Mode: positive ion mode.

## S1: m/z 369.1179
81.0331=4 <C5H5O+>
109.0273=3
119.0479=7
147.0434=15 <C9H7O2+>
175.0388=40 <C10H7O3+>
176.0436=4
192.0409=3
203.0711=3
207.0648=100 <C11H11O4+>
208.0692=14
309.0979=2
351.1085=18 <C17H19O8+ loss of H2O>
352.1099=3
369.1186=11 <C17H21O9+ precursor>
Best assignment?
Composition C17H21O9+; not identified further. Likely class: Cinnamic acids and derivatives. RT = 2.7 min

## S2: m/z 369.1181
81.0332=2
109.0285=2
119.0488=9 <C8H7O+>
147.0435=13 <C9H7O2+>
175.0390=37 <C10H7O3+>
176.0408=2
179.0702=3
207.0652=100 <C11H11O4+>
208.0692=9
351.1073=19 <C17H19O8+ loss of H2O>
352.1125=4
369.1189=14 <C17H21O9+ precursor>
What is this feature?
Composition C17H21O9+; not identified further. Likely class: Cinnamic acids and derivatives. RT = 2.8 min

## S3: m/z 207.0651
91.0541=9 <C7H7+>
119.0489=22 <C8H7O+ loss of C3H4O3>
132.0202=2
135.0443=2
147.0439=32 <C9H7O2+ loss of C2H4O2>
148.0476=3
149.0235=2
164.0465=3
175.0388=79 <C10H7O3+ loss of CH4O>
176.0423=9
179.0695=4 <C10H11O3+ loss of CO>
207.0655=100 <C11H11O4+ precursor>
Which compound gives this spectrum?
Composition C11H11O4+; not identified further. Likely class: Cinnamic acids and derivatives. RT = 2.8 min

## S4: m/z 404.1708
86.0956=9
105.0337=21 <C7H5O+>
127.0375=11
136.0847=7
159.1157=14 <C12H15+>
167.0685=9
175.0389=37 <C10H7O3+>
189.0521=8
203.0798=12
205.0941=9
208.1362=10
217.0829=12
224.1057=56 <C15H14NO+>
225.1495=8 <C13H21O3+>
227.0707=14 <C14H11O3+>
229.0844=10 <C14H13O3+>
240.1076=15 <C8H18NO7+>
242.1160=23 <C15H16NO2+>
245.0805=100 <C14H13O4+>
369.2423=8
374.2239=8
387.1160=7
Which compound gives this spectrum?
Composition C21H26NO7+; not identified further. Likely class: Coumarins and derivatives. RT = 2.3 min

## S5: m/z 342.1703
77.0377=3
105.0337=100 <C7H5O+>
106.0372=5
132.0809=3
160.0743=2
189.0927=2
202.1230=13 <C13H16NO+>
203.1790=2
220.1341=12 <C13H18NO2+>
306.1517=7
324.1620=20
325.1684=3
342.1723=16 <C20H24NO4+ precursor>
Best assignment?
Composition C20H24NO4+; not identified further. RT = 3.0 min

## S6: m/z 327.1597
134.0601=5
183.0802=6 <C13H11O+>
185.0592=5 <C12H9O2+>
203.0339=4 <C11H7O4+>
210.0673=4 <C14H10O2+•>
211.0778=7
213.0550=4 <C13H9O3+>
217.0438=4
227.0711=5 <C14H11O3+>
229.0506=4
239.0701=28 <C15H11O3+ loss of C5H12O>
240.0768=6 <C15H12O3+•>
241.0483=12 <C14H9O4+ loss of C6H14>
241.0856=3 <C15H13O3+ loss of C5H10O>
253.0896=6
255.0653=8 <C15H11O4+ loss of C5H12>
259.0974=8 <C15H15O4+ loss of C5H8>
271.0969=19 <C16H15O4+ loss of C4H8>
285.1137=16
297.1111=16 <C18H17O4+ loss of C2H6>
298.1099=3
327.1595=100 <C20H23O4+ precursor>
Identity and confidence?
Ion C20H23O4+, likely [M+H]+ of C20H22O4; structure open. RT = 2.6 min.
Chance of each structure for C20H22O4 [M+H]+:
  Dentatin, C=CC(C)(C)c1c2c(c(OC)c3ccc(=O)oc13)C=CC(C)(C)O2: 29%
  C=CC(C)(C)c1c(OC)c2c(c3ccc(=O)oc13)OC(C)(C)C=C2: 17%
  other: 54%

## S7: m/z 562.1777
85.0284=13 <C4H5O2+>
87.0079=2
97.0276=6 <C5H5O2+>
105.0184=23 <C3H5O4+>
109.0290=4 <C6H5O2+>
127.0392=22 <C6H7O3+>
134.0603=58 <C8H8NO+>
135.0630=3
145.0496=14 <C6H9O4+>
152.0707=100 <C8H10NO2+>
153.0735=9
159.0297=4
163.0619=3
195.0835=2
207.0655=5 <C11H11O4+>
219.1757=4
231.0510=13
240.1005=4 <C15H14NO2+>
249.0617=12 <C12H11NO5+•>
310.1082=2
559.1956=2
562.1792=4 <C23H32NO15+ precursor>
What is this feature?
Composition C23H32NO15+; not identified further. RT = 2.5 min

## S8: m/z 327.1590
155.0879=2
183.0810=3 <C13H11O+>
203.0333=4 <C11H7O4+>
210.0656=4
211.0756=6 <C14H11O2+>
225.0888=3
227.0716=3
229.0470=3
239.0701=25 <C15H11O3+ loss of C5H12O>
241.0461=5
242.0544=3
243.0995=3
253.0848=4 <C16H13O3+ loss of C4H10O>
255.0660=6 <C15H11O4+ loss of C5H12>
259.0985=6
271.0971=24 <C16H15O4+ loss of C4H8>
272.0969=5
285.1120=17 <C17H17O4+ loss of C3H6>
286.1224=3
297.1118=20 <C18H17O4+ loss of C2H6>
298.1147=4
327.1583=100 <C20H23O4+ precursor>
Annotation?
Ion C20H23O4+, likely [M+H]+ of C20H22O4; structure open. RT = 2.2 min.
Chance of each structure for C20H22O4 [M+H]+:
  Dentatin, C=CC(C)(C)c1c2c(c(OC)c3ccc(=O)oc13)C=CC(C)(C)O2: 29%
  C=CC(C)(C)c1c(OC)c2c(c3ccc(=O)oc13)OC(C)(C)C=C2: 17%
  other: 54%

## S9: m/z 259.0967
131.0471=1
173.0594=1 <C11H9O2+ loss of C4H6O2>
177.0546=1 <C10H9O3+ loss of C5H6O>
189.0545=9 <C11H9O3+ loss of C4H6O>
201.0529=5
202.0264=1
202.0876=1
203.0325=1 <C11H7O4+ loss of C4H8>
205.0489=4 <C11H9O4+ loss of C4H6>
213.0521=3
217.0500=3 <C12H9O4+ loss of C3H6>
217.0868=2 <C13H13O3+ loss of C2H2O>
226.0622=2
227.0695=8 <C14H11O3+ loss of CH4O>
229.0487=20 <C13H9O4+ loss of C2H6>
230.0545=2
241.0896=1
242.1199=1
243.0646=3 <C14H11O4+ loss of CH4>
243.1013=2
244.0719=3 <C14H12O4+•>
259.0966=100 <C15H15O4+ precursor>
What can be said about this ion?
Composition C15H15O4+; not identified further. Likely class: Coumarins and derivatives. RT = 2.6 min

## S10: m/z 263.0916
147.0437=4 <C9H7O2+>
163.0397=1
175.0373=2
176.0460=4
177.0524=1
189.0171=3
191.0338=59 <C10H7O4+ loss of C4H8O>
192.0365=6
203.0700=10 <C12H11O3+ loss of C2H4O2>
204.0744=2
217.0867=9 <C13H13O3+ loss of CH2O2>
218.0891=1
245.0819=12
246.0825=3
263.0915=100 <C14H15O5+ precursor>
Annotation?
Ion C14H15O5+, likely [M+H]+ of C14H14O5; structure open. RT = 2.7 min.
Chance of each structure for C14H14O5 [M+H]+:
  Khellactone, CC1(C)Oc2ccc3ccc(=O)oc3c2C(O)C1O: 26%
  Rutaretin, CC(C)(O)C1Cc2cc3ccc(=O)oc3c(O)c2O1: 11%
  CC1(C)Oc2ccc3c(=O)ccoc3c2C(O)C1O: 9%
  Smyrindiol, CC(C)(O)C1Oc2cc3oc(=O)ccc3cc2C1O: 5%
  CC1(C)Oc2cc3oc(=O)ccc3cc2C(O)C1O: 3%
  other: 46%

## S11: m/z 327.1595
155.0856=4 <C12H11+>
161.0617=5
185.0578=3
203.0354=3
211.0755=6 <C14H11O2+>
213.0519=4
225.0926=3
227.0691=3 <C14H11O3+>
239.0698=25 <C15H11O3+ loss of C5H12O>
240.0745=5
241.0480=8 <C14H9O4+ loss of C6H14>
241.0850=3 <C15H13O3+ loss of C5H10O>
243.0634=3
244.0646=3
253.0876=6
254.0891=3
255.0635=4 <C15H11O4+ loss of C5H12>
259.0980=8
271.0976=19 <C16H15O4+ loss of C4H8>
285.1140=17
297.1107=13 <C18H17O4+ loss of C2H6>
327.1596=100 <C20H23O4+ precursor>
What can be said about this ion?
Ion C20H23O4+, likely [M+H]+ of C20H22O4; structure open. RT = 2.8 min.
Chance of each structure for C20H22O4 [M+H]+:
  Dentatin, C=CC(C)(C)c1c2c(c(OC)c3ccc(=O)oc13)C=CC(C)(C)O2: 29%
  C=CC(C)(C)c1c(OC)c2c(c3ccc(=O)oc13)OC(C)(C)C=C2: 17%
  other: 54%

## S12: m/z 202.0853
81.0696=3
95.0864=3
96.0558=4 <C4H6N3+>
97.9912=1
103.9993=2
115.0536=1
117.0700=2
121.1008=3
124.0863=9 <C6H10N3+ loss of CH3ClN2>
132.0320=11 <C4H7ClN3+ loss of C3H6N2>
133.1013=2
134.0278=2
138.0764=2 <C5H8N5+ loss of C2H5Cl>
145.0639=1
145.0984=5
146.0205=1
147.1163=6
159.1143=3
166.1094=3 <C7H12N5+ loss of HCl>
174.0554=4
175.0593=2
202.0851=100 <C7H13ClN5+ precursor>
Which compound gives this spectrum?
[M+H]+ of C7H12ClN5: Simazine, CCN=c1nc(Cl)[nH]c(=NCC)[nH]1. Likely class: Triazines. RT = 3.3 min.
Chance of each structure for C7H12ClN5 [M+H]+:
  Simazine, CCN=c1nc(Cl)[nH]c(=NCC)[nH]1: 100%
  other: 0%

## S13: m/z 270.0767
143.0750=1
154.0656=1 <C11H8N+>
158.0581=2
170.0598=3 <C11H8NO+>
171.0683=3 <C11H9NO+•>
175.0618=1 <C10H9NO2+•>
182.0603=2 <C12H8NO+ loss of C3H4O3>
183.0680=1 <C12H9NO+•>
198.0549=1 <C12H8NO2+ loss of C3H4O2>
199.0625=8 <C12H9NO2+•>
210.0527=1
212.0711=2 <C13H10NO2+ loss of C2H2O2>
226.0524=1
227.0576=11 <C13H9NO3+•>
228.0624=2
238.0468=1
240.0672=2
242.0819=5 <C14H12NO3+ loss of CO>
243.0834=1
252.0663=1 <C15H10NO3+ loss of H2O>
255.0523=2 <C14H9NO4+•>
270.0768=100 <C15H12NO4+ precursor>
What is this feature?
Ion C15H12NO4+, likely [M+H]+ of C15H11NO4; structure open. RT = 2.4 min.
Chance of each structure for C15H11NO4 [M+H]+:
  2-methoxy-5-methyl-10H-acridine-1,4,9-trione, COC1=CC(=O)c2[nH]c3c(C)cccc3c(=O)c2C1=O: 8%
  COC1=CC(=O)c2c(c(=O)c3ccccc3n2C)C1=O (in silico): 5%
  other: 87%

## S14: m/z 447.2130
116.0487=3
121.0648=16 <C8H9O+>
134.0600=100 <C8H8NO+>
135.0618=9
152.0702=3
152.1071=22 <C9H14NO+>
288.0858=2
296.1133=5 <C14H18NO6+>
447.2127=86 <C23H31N2O7+ precursor>
What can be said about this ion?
Ion C23H31N2O7+, likely [M+H]+ of C23H30N2O7; structure open. Likely class: Benzene and substituted derivatives. RT = 2.6 min.
Chance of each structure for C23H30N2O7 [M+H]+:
  CNCCc1ccc(OC2OC(COC(=O)c3ccccc3NC)C(O)C(O)C2O)cc1 (in silico): 18%
  other: 82%

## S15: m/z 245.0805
128.0609=15
131.0475=7
143.0860=4 <C11H11+>
147.0436=13 <C9H7O2+ loss of C5H6O2>
153.0696=4
155.0840=4
171.0418=4
171.0776=9
175.0386=100 <C10H7O3+ loss of C4H6O>
176.0423=15
184.0520=4
187.0370=7
189.0545=16 <C11H9O3+ loss of C3H4O>
190.0609=4
199.0404=6
199.0742=9 <C13H11O2+ loss of CH2O2>
203.0723=15
217.0866=4 <C13H13O3+ loss of CO>
227.0708=42 <C14H11O3+ loss of H2O>
228.0734=11
229.0857=11
245.0806=62 <C14H13O4+ precursor>
Annotation?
Ion C14H13O4+, likely [M+H]+ of C14H12O4; structure open. Likely class: Coumarins and derivatives. RT = 3.2 min

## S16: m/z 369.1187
81.0341=3
119.0488=9 <C8H7O+>
147.0436=12 <C9H7O2+>
175.0391=30 <C10H7O3+>
207.0655=100 <C11H11O4+>
208.0683=10
351.1094=19
352.1129=3
369.1197=15 <C17H21O9+ precursor>
Identity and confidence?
Composition C17H21O9+; not identified further. Likely class: Cinnamic acids and derivatives. RT = 2.8 min

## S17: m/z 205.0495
105.0341=1
109.1002=2
119.0482=3 <C8H7O+ loss of C3H2O3>
121.0651=3 <C8H9O+ loss of C3O3>
131.0487=4 <C9H7O+ loss of C2H2O3>
133.0179=1
134.0357=4
134.1030=2
135.0428=1
147.0431=19 <C9H7O2+ loss of C2H2O2>
148.0464=1
149.0226=4 <C8H5O3+ loss of C3H4O>
161.0223=5 <C9H5O3+ loss of C2H4O>
162.0314=13 <C9H6O3+•>
163.0340=2
175.0387=44 <C10H7O3+ loss of CH2O>
176.0424=6
177.0528=1
186.0907=1
189.0542=5
203.0372=3
205.0491=100 <C11H9O4+ precursor>
Annotation?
Ion C11H9O4+, likely [M+H]+ of C11H8O4; structure open. RT = 2.3 min

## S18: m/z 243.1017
105.0333=7 <C7H5O+>
119.0779=6
131.0484=35 <C9H7O+>
141.0652=5
147.0429=7
159.0434=7 <C10H7O2+ loss of C5H8O>
161.0601=9 <C10H9O2+ loss of C5H6O>
173.0599=16 <C11H9O2+ loss of C4H6O>
175.0393=11 <C10H7O3+ loss of C5H8>
179.1442=10
186.0612=6
187.0394=18 <C11H7O3+ loss of C4H8>
189.0541=84 <C11H9O3+ loss of C4H6>
190.0596=8
201.0548=18 <C12H9O3+ loss of C3H6>
201.0912=5 <C13H13O2+ loss of C2H2O>
203.0706=7 <C12H11O3+ loss of C3H4>
207.1401=7
212.0632=5
230.0914=7
231.0910=13
243.1006=100 <C15H15O3+ precursor>
Identity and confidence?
Composition C15H15O3+; not identified further. Likely class: Coumarins and derivatives. RT = 2.3 min.
Chance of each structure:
  Auraptenol, C=C(C)C(O)Cc1c(OC)ccc2ccc(=O)oc12 as [M+H-H2O]+: 20%
  Meranzin, COc1ccc2ccc(=O)oc2c1CC(O)C(C)(C)O as [M+H-2H2O]+: 5%
  other: 75%

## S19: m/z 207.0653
91.0537=6 <C7H7+>
118.0396=2
119.0481=19 <C8H7O+ loss of C3H4O3>
120.0504=2
132.0196=4
135.0440=3 <C8H7O2+ loss of C3H4O2>
145.0275=1
147.0436=26 <C9H7O2+ loss of C2H4O2>
149.0223=3 <C8H5O3+ loss of C3H6O>
157.0421=2
163.0394=2
164.0493=2
175.0389=67 <C10H7O3+ loss of CH4O>
176.0434=7
179.0698=4 <C10H11O3+ loss of CO>
207.0660=100 <C11H11O4+ precursor>
What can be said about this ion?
Composition C11H11O4+; not identified further. Likely class: Cinnamic acids and derivatives. RT = 2.8 min

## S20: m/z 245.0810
131.0482=16 <C9H7O+>
133.0597=5
158.0593=6
159.0414=5
169.0639=5 <C12H9O+ loss of C2H4O3>
175.0384=16 <C10H7O3+ loss of C4H6O>
184.0523=5 <C12H8O2+•>
187.0379=24 <C11H7O3+ loss of C3H6O>
188.0479=8
189.0531=52
190.0581=7
201.0564=6
202.0582=5
203.0694=53 <C12H11O3+ loss of C2H2O>
204.0743=6
212.0492=15
227.0707=8 <C14H11O3+ loss of H2O>
229.0482=7 <C13H9O4+ loss of CH4>
229.0862=9
230.0530=5
243.1003=5
245.0810=100 <C14H13O4+ precursor>
Which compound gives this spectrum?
Ion C14H13O4+, likely [M+H]+ of C14H12O4; structure open. RT = 3.3 min.
Chance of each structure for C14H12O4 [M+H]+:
  7-methoxy-8-[(E)-3-oxobut-1-enyl]chromen-2-one, COc1ccc2ccc(=O)oc2c1C=CC(C)=O: 10%
  Suberenone, COc1cc2oc(=O)ccc2cc1C=CC(C)=O: 4%
  other: 86%

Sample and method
Sample origin: Citrus sinensis
Instrument: maXis 4G
Preparation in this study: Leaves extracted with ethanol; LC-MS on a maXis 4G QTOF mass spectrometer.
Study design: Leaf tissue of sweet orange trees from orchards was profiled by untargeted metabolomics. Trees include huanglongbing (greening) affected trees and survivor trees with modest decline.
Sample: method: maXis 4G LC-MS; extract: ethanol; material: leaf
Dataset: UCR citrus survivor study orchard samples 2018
